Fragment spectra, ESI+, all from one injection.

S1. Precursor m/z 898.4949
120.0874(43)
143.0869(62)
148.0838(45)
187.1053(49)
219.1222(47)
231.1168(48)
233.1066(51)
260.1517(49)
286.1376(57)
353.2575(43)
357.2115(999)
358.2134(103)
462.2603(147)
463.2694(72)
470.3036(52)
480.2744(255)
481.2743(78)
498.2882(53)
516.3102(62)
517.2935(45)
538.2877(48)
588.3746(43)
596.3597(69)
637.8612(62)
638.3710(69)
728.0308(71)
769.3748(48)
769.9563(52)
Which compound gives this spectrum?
No annotation. It comes off at 4.2 min.

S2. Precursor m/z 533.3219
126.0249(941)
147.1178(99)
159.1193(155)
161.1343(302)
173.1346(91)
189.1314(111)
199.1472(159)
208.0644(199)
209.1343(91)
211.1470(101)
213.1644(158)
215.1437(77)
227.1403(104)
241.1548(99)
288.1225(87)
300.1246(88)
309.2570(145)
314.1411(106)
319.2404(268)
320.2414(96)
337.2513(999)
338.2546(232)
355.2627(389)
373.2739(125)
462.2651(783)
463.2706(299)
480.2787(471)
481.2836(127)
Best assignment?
Composition C26H49N2O7S+; not identified further. Likely class: Steroids and steroid derivatives. It comes off at 4.2 min.
Annotated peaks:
  126.0249 C5H6N2S+•
  147.1178 C11H15+
  189.1314 C10H21OS+
  208.0644 C7H14NO4S+
  213.1644 C16H21+
  215.1437 C15H19O+
  227.1403 C11H19N2O3+
  241.1548 C12H21N2O3+
  319.2404 C19H31N2O2+
  337.2513 C19H33N2O3+
  373.2739 C24H37O3+
  480.2787 C26H42NO5S+

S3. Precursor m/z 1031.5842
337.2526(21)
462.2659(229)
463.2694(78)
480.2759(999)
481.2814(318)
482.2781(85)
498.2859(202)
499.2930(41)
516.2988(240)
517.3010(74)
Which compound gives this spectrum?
Composition C52H91N2O14S2+; not identified further. Likely class: Steroids and steroid derivatives. It comes off at 4.2 min.
Annotated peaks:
  462.2659 C29H36NO4+

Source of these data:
Sample origin: Mus musculus
Instrument: maXis 4G
Study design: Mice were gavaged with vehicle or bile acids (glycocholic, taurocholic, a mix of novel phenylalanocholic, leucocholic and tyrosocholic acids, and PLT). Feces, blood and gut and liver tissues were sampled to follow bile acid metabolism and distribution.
Extract: methanol-water (7:3)
Material: duodenum
Treatment: taurocholic acid gavage
Data set: Bile acids gavage experiment
Keywords: bile acids, mice
Accession: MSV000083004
